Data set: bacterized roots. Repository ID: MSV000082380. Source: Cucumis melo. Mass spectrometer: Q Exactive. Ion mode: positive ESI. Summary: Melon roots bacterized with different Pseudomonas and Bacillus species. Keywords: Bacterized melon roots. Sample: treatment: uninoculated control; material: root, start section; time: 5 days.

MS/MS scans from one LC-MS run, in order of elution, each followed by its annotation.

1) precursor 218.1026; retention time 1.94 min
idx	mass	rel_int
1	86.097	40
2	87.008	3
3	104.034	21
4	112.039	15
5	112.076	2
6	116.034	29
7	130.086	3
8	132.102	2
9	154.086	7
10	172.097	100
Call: C9H16NO5+; most likely C9H15NO5 as [M+H]+. No structure assigned. Likely class: Carboxylic acids and derivatives.
Fragment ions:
- 86.097 = C5H12N+
- 104.034 = C3H6NO3+
- 112.039 = C5H6NO2+
- 116.034 = C4H6NO3+
- 154.086 = C8H12NO2+ (loss of CH2O2 + H2O)
- 172.097 = C8H14NO3+ (loss of CH2O2)
Structure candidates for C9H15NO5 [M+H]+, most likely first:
- 2-[(2-carboxyacetyl)amino]-4-methylpentanoic acid, CC(C)CC(NC(=O)CC(=O)O)C(=O)O (in silico), p=0.20
- not listed, p=0.80

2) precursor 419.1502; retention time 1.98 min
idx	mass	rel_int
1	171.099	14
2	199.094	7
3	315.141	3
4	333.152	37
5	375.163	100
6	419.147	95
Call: Unassigned.

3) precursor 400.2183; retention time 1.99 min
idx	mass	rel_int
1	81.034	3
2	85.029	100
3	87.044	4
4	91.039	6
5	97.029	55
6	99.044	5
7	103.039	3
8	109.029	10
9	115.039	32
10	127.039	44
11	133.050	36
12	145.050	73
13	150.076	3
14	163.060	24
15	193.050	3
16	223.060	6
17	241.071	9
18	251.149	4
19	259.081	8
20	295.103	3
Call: C16H34NO10+; most likely C16H30O10 as [M+NH4]+. No structure assigned. Likely class: Fatty Acyls.
Fragment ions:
- 85.029 = C4H5O2+
- 91.039 = C3H7O3+
- 97.029 = C5H5O2+
- 99.044 = C5H7O2+
- 109.029 = C6H5O2+
- 115.039 = C5H7O3+
- 127.039 = C6H7O3+
- 133.050 = C5H9O4+
- 145.050 = C6H9O4+
- 163.060 = C6H11O5+
- 251.149 = C11H23O6+
Structure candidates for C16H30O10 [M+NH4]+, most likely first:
- CC(C)CCOC1OC(COC2OCC(O)C(O)C2O)C(O)C(O)C1O, p=0.10
- CCCCCOC1OC(COC2OCC(O)C(O)C2O)C(O)C(O)C1O (in silico), p=0.08
- not listed, p=0.82

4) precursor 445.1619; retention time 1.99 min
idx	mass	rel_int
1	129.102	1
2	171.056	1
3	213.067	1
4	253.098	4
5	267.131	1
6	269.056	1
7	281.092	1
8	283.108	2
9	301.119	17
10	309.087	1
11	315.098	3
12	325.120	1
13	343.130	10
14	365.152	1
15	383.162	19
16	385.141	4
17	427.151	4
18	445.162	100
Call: C17H30N2NaO8S+; most likely C17H30N2O8S as [M+Na]+. No structure assigned. Another ion of the same compound would help confirm this.
Fragment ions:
- 253.098 = C10H18N2NaO2S+
- 283.108 = C11H20N2NaO3S+
- 309.087 = C12H18N2NaO4S+
- 315.098 = C11H20N2NaO5S+
- 343.130 = C13H24N2NaO5S+
- 365.152 = C16H26N2NaO4S+ (loss of CH4O4)
- 383.162 = C16H28N2NaO5S+ (loss of CH2O3)
- 385.141 = C15H26N2NaO6S+ (loss of C2H4O2)
- 427.151 = C17H28N2NaO7S+ (loss of H2O)
- 445.162 = precursor

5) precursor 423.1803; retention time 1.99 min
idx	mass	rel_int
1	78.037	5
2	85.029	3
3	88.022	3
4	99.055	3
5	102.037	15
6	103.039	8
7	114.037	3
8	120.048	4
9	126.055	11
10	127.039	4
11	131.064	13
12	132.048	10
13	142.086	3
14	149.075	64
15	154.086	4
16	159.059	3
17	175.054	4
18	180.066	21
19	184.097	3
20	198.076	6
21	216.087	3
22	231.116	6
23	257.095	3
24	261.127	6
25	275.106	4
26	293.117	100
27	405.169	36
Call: C17H31N2O8S+; most likely C17H30N2O8S as [M+H]+. No structure assigned.
Fragment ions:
- 78.037 = C2H8NS+
- 102.037 = C4H8NS+
- 103.039 = C4H7O3+
- 120.048 = C4H10NOS+
- 126.055 = C6H8NO2+
- 127.039 = C6H7O3+
- 131.064 = C5H11N2S+
- 132.048 = C5H10NOS+
- 149.075 = C5H13N2OS+
- 180.066 = C9H10NO3+
- 198.076 = C9H12NO4+
- 231.116 = C10H19N2O2S+
- 261.127 = C11H21N2O3S+
- 275.106 = C11H19N2O4S+
- 293.117 = C11H21N2O5S+
- 405.169 = C17H29N2O7S+ (loss of H2O)
Structure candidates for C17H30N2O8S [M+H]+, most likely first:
- CC(C)(CO)C(O)C(=O)NCCC(=O)NCCSC(=O)CC(O)CCC(=O)O, p=0.11
- CC(O)(CC(=O)O)CC(=O)SCCNC(=O)CCNC(=O)C(O)C(C)(C)CO (in silico), p=0.05
- not listed, p=0.84

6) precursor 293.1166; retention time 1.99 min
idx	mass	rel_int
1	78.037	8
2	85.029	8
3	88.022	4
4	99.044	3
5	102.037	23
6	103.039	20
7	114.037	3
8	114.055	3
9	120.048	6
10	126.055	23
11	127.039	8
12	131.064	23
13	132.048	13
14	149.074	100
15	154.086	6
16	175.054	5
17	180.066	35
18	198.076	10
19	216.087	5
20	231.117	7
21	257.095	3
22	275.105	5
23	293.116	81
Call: Ion formula C11H21N2O5S+; adduct and structure open.
Fragment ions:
- 78.037 = C2H8NS+
- 85.029 = C4H5O2+
- 102.037 = C4H8NS+
- 103.039 = C4H7O3+
- 120.048 = C4H10NOS+
- 126.055 = C6H8NO2+
- 127.039 = C6H7O3+
- 131.064 = C5H11N2S+
- 132.048 = C5H10NOS+
- 149.074 = C5H13N2OS+
- 154.086 = C8H12NO2+
- 175.054 = C6H11N2O2S+
- 180.066 = C9H10NO3+
- 198.076 = C9H12NO4+ (loss of C2H9NOS)
- 216.087 = C9H14NO5+ (loss of C2H7NS)
- 231.117 = C10H19N2O2S+ (loss of CH2O3)
- 293.116 = precursor

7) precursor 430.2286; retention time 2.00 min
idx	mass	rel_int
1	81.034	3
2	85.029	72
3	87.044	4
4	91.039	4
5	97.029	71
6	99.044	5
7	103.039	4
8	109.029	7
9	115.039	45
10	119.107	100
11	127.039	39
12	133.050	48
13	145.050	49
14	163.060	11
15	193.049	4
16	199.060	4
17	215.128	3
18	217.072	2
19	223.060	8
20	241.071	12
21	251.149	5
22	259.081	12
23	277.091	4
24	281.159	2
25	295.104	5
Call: Level 3: related to the [M+NH4]+ ion of 3-Hexenylvicianoside, CCC=CCCOC1OC(COC2OCC(O)C(O)C2O)C(O)C(O)C1O, with +H2O (+18.0106 Da). That gives C17H36NO11+. The link is tentative.
Fragment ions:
- 85.029 = C4H5O2+
- 87.044 = C4H7O2+
- 91.039 = C3H7O3+
- 97.029 = C5H5O2+
- 99.044 = C5H7O2+
- 103.039 = C4H7O3+
- 109.029 = C6H5O2+
- 115.039 = C5H7O3+
- 119.107 = C6H15O2+
- 127.039 = C6H7O3+
- 133.050 = C5H9O4+
- 145.050 = C6H9O4+
- 163.060 = C6H11O5+
- 193.049 = C10H9O4+
- 199.060 = C9H11O5+
- 215.128 = C11H19O4+
- 217.072 = C9H13O6+
- 223.060 = C11H11O5+
- 251.149 = C11H23O6+
- 281.159 = C12H25O7+

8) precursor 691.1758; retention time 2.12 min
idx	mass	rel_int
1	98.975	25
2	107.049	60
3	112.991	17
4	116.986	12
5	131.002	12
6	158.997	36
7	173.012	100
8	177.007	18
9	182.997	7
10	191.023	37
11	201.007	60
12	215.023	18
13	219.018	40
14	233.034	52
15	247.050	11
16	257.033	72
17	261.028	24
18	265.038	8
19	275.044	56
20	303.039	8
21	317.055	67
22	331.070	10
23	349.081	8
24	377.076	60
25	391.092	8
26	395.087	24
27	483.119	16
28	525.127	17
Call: No confident match or formula.

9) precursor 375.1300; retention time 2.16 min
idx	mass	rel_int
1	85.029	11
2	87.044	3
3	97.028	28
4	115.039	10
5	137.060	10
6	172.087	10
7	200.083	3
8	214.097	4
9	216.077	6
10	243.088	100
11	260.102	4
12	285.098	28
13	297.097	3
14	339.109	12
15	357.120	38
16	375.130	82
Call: C17H19N4O6+; most likely C17H18N4O6 as [M+H]+. No structure assigned. Likely class: Pteridines and derivatives.
Fragment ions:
- 85.029 = C4H5O2+
- 97.028 = C5H5O2+
- 115.039 = C5H7O3+
- 137.060 = C8H9O2+
- 172.087 = C10H10N3+
- 216.077 = C11H10N3O2+
- 243.088 = C12H11N4O2+
- 285.098 = C14H13N4O3+ (loss of C3H6O3)
- 339.109 = C17H15N4O4+ (loss of 2 H2O)
- 357.120 = C17H17N4O5+ (loss of H2O)
- 375.130 = precursor
Structure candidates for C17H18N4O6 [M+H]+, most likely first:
- Cc1cc2nc3c(=O)[nH]c(=O)nc-3n(CC(O)C(O)C(=O)CO)c2cc1C, p=0.30
- Cc1cc2nc3c(=O)[nH]c(=O)nc-3n(CC3OC(O)C(O)C3O)c2cc1C, p=0.12
- not listed, p=0.58

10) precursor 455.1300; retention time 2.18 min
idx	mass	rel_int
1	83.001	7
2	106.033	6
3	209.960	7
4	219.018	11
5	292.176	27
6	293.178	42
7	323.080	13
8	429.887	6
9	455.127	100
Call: Unknown.

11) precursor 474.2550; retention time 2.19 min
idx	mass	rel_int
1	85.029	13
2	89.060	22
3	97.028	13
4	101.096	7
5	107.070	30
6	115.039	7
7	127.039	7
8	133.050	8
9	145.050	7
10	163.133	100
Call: C19H40NO12+; most likely C19H36O12 as [M+NH4]+. No structure assigned. Likely class: Organooxygen compounds.
Fragment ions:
- 85.029 = C4H5O2+
- 89.060 = C4H9O2+
- 97.028 = C5H5O2+
- 101.096 = C6H13O+
- 107.070 = C4H11O3+
- 115.039 = C5H7O3+
- 127.039 = C6H7O3+
- 133.050 = C5H9O4+
- 145.050 = C6H9O4+
- 163.133 = C8H19O3+

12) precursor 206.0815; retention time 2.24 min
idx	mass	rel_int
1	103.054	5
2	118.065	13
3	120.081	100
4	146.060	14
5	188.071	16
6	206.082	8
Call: Ion formula C11H12NO3+; adduct and structure open. May be an in-source fragment.
Fragment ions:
- 103.054 = C8H7+
- 118.065 = C8H8N+ (loss of C3H4O3)
- 120.081 = C8H10N+ (loss of C3H2O3)
- 146.060 = C9H8NO+ (loss of C2H4O2)
- 188.071 = C11H10NO2+ (loss of H2O)
- 206.082 = precursor

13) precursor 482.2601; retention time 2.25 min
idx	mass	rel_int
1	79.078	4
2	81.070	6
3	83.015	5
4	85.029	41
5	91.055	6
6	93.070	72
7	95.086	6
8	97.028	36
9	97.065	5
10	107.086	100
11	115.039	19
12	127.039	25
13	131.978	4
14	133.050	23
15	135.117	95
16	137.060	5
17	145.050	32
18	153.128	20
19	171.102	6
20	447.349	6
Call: C21H40NO11+; most likely C21H36O11 as [M+NH4]+. No structure assigned. Likely class: Prenol lipids.
Fragment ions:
- 81.070 = C6H9+
- 85.029 = C4H5O2+
- 91.055 = C7H7+
- 93.070 = C7H9+
- 95.086 = C7H11+
- 97.028 = C5H5O2+
- 97.065 = C6H9O+
- 107.086 = C8H11+
- 115.039 = C5H7O3+
- 127.039 = C6H7O3+
- 133.050 = C5H9O4+
- 135.117 = C10H15+
- 137.060 = C8H9O2+
- 145.050 = C6H9O4+
- 153.128 = C10H17O+
- 171.102 = C9H15O3+

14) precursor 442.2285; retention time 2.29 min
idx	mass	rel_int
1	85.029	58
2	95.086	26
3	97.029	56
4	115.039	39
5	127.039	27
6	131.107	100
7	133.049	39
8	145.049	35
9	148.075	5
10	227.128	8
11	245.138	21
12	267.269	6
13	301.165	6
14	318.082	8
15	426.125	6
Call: C18H36NO11+; most likely C18H32O11 as [M+NH4]+. No structure assigned. Likely class: Fatty Acyls.
Fragment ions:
- 85.029 = C4H5O2+
- 95.086 = C7H11+
- 97.029 = C5H5O2+
- 115.039 = C5H7O3+
- 127.039 = C6H7O3+
- 131.107 = C7H15O2+
- 133.049 = C5H9O4+
- 145.049 = C6H9O4+
- 227.128 = C12H19O4+
- 245.138 = C12H21O5+
- 301.165 = C15H25O6+

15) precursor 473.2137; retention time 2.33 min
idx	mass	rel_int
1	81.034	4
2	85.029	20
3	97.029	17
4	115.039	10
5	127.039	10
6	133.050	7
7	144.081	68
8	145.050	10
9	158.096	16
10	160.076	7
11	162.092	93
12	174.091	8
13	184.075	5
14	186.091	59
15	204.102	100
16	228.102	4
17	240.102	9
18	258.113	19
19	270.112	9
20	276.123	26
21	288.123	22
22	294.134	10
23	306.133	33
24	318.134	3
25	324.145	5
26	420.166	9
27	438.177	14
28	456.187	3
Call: Ion formula C21H33N2O10+; adduct and structure open.
Fragment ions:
- 81.034 = C5H5O+
- 85.029 = C4H5O2+
- 97.029 = C5H5O2+
- 115.039 = C5H7O3+
- 127.039 = C6H7O3+
- 133.050 = C5H9O4+
- 144.081 = C10H10N+
- 145.050 = C6H9O4+
- 158.096 = C11H12N+
- 160.076 = C10H10NO+
- 162.092 = C10H12NO+
- 174.091 = C11H12NO+
- 184.075 = C12H10NO+
- 186.091 = C12H12NO+
- 204.102 = C12H14NO2+
- 228.102 = C14H14NO2+
- 240.102 = C15H14NO2+
- 258.113 = C15H16NO3+
- 276.123 = C15H18NO4+
- 294.134 = C15H20NO5+
- 306.133 = C16H20NO5+
- 324.145 = C16H22NO6+
- 420.166 = C21H26NO8+ (loss of 2 H2O + NH3)
- 438.177 = C21H28NO9+ (loss of H2O + NH3)

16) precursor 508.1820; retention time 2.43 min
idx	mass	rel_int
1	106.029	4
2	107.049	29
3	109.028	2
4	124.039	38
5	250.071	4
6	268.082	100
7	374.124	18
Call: Tentative composition C24H30NO11+. Likely class: Organooxygen compounds.
Fragment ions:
- 106.029 = C6H4NO+
- 107.049 = C7H7O+
- 124.039 = C6H6NO2+
- 250.071 = C12H12NO5+
- 268.082 = C12H14NO6+
- 374.124 = C19H20NO7+

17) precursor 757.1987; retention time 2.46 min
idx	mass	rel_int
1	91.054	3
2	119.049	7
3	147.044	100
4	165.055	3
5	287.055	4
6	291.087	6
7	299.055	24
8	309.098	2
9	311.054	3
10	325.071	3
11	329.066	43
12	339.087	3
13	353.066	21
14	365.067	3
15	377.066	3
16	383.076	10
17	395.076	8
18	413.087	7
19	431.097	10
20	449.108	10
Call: Formula C36H36O18, ion [M+H]+. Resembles Isoorientin-2''-O-(6'''-(E)-P-coumaroyl)-glucoside (O=C(C=Cc1ccc(O)cc1)OCC1OC(OC2C(c3c(O)cc4oc(-c5ccc(O)c(O)c5)cc(=O)c4c3O)OC(CO)C(O)C2O)C(O)C(O)C1O) but not peak for peak; possibly an isomer. Compound class: Phenylpropanoids and polyketides > Flavonoids.
Fragment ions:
- 147.044 = C9H7O2+
- 165.055 = C9H9O3+
- 287.055 = C15H11O6+
- 291.087 = C15H15O6+
- 299.055 = C16H11O6+
- 309.098 = C15H17O7+
- 329.066 = C17H13O7+
- 353.066 = C19H13O7+
- 377.066 = C21H13O7+
- 383.076 = C20H15O8+
- 413.087 = C21H17O9+
- 449.108 = C21H21O11+

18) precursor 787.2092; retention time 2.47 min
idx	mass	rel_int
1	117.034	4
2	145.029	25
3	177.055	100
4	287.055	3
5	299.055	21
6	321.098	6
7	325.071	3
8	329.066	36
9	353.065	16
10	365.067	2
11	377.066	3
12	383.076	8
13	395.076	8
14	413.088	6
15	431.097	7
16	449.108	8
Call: COc1cc(C=CC(=O)OCC2OC(OC3C(c4c(O)cc5oc(-c6ccc(O)c(O)c6)cc(=O)c5c4O)OC(CO)C(O)C3O)C(O)C(O)C2O)ccc1O or a close isomer (C37H38O19, [M+H]+). Likely class: Flavonoids.
Fragment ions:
- 117.034 = C8H5O+
- 145.029 = C9H5O2+
- 177.055 = C10H9O3+
- 299.055 = C16H11O6+
- 321.098 = C16H17O7+
- 329.066 = C17H13O7+
- 353.065 = C19H13O7+
- 383.076 = C20H15O8+
- 395.076 = C21H15O8+
- 413.088 = C21H17O9+
- 431.097 = C21H19O10+
- 449.108 = C21H21O11+
Structure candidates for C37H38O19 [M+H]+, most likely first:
- COc1cc(C=CC(=O)OCC2OC(OC3C(c4c(O)cc5oc(-c6ccc(O)c(O)c6)cc(=O)c5c4O)OC(CO)C(O)C3O)C(O)C(O)C2O)ccc1O, p=0.19
- 7-O-(6-feruoylglucosyl)isoorientin, COc1cc(C=CC(=O)OCC2OC(Oc3cc4oc(-c5ccc(O)c(O)c5)cc(=O)c4c(O)c3C3OC(CO)C(O)C(O)C3O)C(O)C(O)C2O)ccc1O, p=0.08
- not listed, p=0.73

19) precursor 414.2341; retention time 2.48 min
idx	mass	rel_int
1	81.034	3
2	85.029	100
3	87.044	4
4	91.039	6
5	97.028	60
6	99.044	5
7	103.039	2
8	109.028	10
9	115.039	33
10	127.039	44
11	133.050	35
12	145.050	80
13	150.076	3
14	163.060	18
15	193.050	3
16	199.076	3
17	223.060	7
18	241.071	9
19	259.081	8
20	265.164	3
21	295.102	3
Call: C17H36NO10+; most likely C17H32O10 as [M+NH4]+. No structure assigned. Likely class: Fatty Acyls.
Fragment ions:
- 85.029 = C4H5O2+
- 91.039 = C3H7O3+
- 97.028 = C5H5O2+
- 99.044 = C5H7O2+
- 109.028 = C6H5O2+
- 115.039 = C5H7O3+
- 127.039 = C6H7O3+
- 133.050 = C5H9O4+
- 145.050 = C6H9O4+
- 163.060 = C6H11O5+
- 223.060 = C11H11O5+
Structure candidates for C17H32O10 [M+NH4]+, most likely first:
- hexyl 6-O-pentopyranosylhexopyranoside, CCCCCCOC1OC(COC2OCC(O)C(O)C2O)C(O)C(O)C1O, p=0.42
- 1-Hexanol arabinosylglucoside, CCCCCCOC1OC(COC2OC(CO)C(O)C2O)C(O)C(O)C1O, p=0.09
- not listed, p=0.49

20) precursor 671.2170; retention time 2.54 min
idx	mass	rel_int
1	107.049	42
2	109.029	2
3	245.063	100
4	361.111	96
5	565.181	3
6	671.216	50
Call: C28H40NaO17+; most likely C28H40O17 as [M+Na]+. No structure assigned.
Fragment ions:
- 107.049 = C7H7O+
- 245.063 = C8H14NaO7+
- 361.111 = C13H22NaO10+
- 671.216 = precursor

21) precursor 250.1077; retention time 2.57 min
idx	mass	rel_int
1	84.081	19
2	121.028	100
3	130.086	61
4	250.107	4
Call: C13H16NO4+; most likely C13H15NO4 as [M+H]+. No structure assigned.
Fragment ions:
- 84.081 = C5H10N+
- 121.028 = C7H5O2+
- 130.086 = C6H12NO2+
- 250.107 = precursor
Structure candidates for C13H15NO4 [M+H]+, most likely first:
- 1-(4-hydroxybenzoyl)piperidine-2-carboxylic acid, O=C(O)C1CCCCN1C(=O)c1ccc(O)cc1, p=0.12
- 1-(4-hydroxybenzoyl)-2-methylpyrrolidine-2-carboxylic acid, CC1(C(=O)O)CCCN1C(=O)c1ccc(O)cc1, p=0.05
- not listed, p=0.83

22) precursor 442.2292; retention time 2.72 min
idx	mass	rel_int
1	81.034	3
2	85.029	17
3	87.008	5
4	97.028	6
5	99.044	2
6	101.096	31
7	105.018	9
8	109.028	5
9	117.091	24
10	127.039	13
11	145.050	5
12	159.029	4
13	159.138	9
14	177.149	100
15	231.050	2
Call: C18H36NO11+; most likely C18H32O11 as [M+NH4]+. No structure assigned.
Fragment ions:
- 85.029 = C4H5O2+
- 87.008 = C3H3O3+
- 97.028 = C5H5O2+
- 101.096 = C6H13O+
- 105.018 = C3H5O4+
- 109.028 = C6H5O2+
- 117.091 = C6H13O2+
- 127.039 = C6H7O3+
- 145.050 = C6H9O4+
- 159.029 = C6H7O5+
- 159.138 = C9H19O2+
- 177.149 = C9H21O3+
